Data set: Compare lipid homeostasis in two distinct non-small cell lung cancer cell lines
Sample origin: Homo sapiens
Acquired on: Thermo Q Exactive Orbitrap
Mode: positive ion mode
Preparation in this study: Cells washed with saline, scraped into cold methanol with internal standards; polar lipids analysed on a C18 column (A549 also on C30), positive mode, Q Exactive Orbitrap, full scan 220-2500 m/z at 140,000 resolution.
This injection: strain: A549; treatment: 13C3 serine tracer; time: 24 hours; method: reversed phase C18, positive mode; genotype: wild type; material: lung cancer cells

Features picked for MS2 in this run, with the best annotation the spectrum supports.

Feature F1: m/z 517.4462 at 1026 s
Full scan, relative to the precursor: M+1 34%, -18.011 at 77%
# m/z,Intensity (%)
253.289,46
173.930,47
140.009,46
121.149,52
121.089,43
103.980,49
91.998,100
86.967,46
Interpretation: Unknown.

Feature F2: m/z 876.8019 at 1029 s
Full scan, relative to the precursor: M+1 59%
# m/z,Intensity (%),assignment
753.537,14,
603.532,45,C39H71O4+
577.516,100,C37H69O4+
553.012,14,
509.740,13,
297.868,13,
265.252,20,C18H33O+
184.073,15,
121.101,15,C9H13+
109.101,24,C8H13+
97.101,25,C7H13+
95.085,34,C7H11+
85.101,14,C6H13+
83.085,32,C6H11+
81.070,34,C6H9+
71.085,21,C5H11+
69.070,26,C5H9+
67.054,18,C5H7+
Interpretation: Lipid: TG 52:2 (C55H102O6, [M+NH4]+).

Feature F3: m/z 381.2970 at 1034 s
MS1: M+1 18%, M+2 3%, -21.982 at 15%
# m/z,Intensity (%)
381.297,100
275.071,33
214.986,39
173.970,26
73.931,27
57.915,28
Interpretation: Unassigned.

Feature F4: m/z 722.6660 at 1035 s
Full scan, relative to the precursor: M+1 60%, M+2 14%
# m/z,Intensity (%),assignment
687.624,83,
613.548,38,
423.380,78,
405.690,34,
339.288,100,C21H39O3+
265.206,30,
205.817,30,
201.990,32,
135.117,42,C10H15+
97.101,62,C7H13+
83.085,46,C6H11+
81.070,42,C6H9+
75.080,30,C4H11O+
Interpretation: Lipid: DG 18:1_24:1 (C45H84O5, [M+NH4]+). Double-bond positions are not determined.

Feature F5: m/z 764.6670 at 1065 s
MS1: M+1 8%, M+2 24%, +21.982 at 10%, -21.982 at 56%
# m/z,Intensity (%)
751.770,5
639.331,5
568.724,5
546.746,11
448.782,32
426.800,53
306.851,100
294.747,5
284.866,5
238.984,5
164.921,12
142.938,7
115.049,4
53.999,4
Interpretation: No confident match or formula.

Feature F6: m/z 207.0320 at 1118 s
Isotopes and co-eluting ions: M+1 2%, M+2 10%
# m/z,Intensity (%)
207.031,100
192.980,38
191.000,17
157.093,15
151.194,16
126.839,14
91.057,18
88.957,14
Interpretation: Unknown.

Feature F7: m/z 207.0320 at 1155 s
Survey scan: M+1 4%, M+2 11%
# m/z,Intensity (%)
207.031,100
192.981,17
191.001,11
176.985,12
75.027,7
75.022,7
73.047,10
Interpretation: Unknown.

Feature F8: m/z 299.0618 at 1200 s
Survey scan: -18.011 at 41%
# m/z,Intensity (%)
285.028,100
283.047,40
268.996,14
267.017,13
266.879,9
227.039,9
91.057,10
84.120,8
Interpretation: Not annotated.

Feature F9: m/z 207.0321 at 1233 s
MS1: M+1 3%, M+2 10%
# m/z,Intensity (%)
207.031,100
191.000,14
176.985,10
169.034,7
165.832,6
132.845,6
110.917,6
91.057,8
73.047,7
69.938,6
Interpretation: No confident match or formula.

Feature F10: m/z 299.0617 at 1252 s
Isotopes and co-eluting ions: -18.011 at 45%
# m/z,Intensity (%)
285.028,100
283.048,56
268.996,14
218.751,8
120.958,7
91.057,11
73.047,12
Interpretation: Not annotated.

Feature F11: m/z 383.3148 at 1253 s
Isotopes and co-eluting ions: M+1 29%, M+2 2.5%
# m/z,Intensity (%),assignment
354.094,17,
272.038,15,
264.154,16,
228.241,15,
155.143,67,C10H19O+
95.085,65,C7H11+
85.101,55,C6H13+
81.070,63,C6H9+
71.085,100,C5H11+
57.070,52,C4H9+
Interpretation: Ion formula C23H43O4+; adduct and structure open. Class: Glycerolipids.

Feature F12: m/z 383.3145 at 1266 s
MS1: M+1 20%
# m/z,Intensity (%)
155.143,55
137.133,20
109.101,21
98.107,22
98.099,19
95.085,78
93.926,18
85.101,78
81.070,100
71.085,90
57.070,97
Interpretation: Not annotated.

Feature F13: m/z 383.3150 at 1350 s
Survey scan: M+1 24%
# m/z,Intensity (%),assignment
359.173,17,
222.994,16,
155.143,58,C10H19O+
140.098,14,
95.085,83,C7H11+
85.101,62,C6H13+
81.070,59,C6H9+
71.085,100,C5H11+
57.070,64,C4H9+
Interpretation: Ion formula C23H43O4+; adduct and structure open. Class: Glycerolipids.
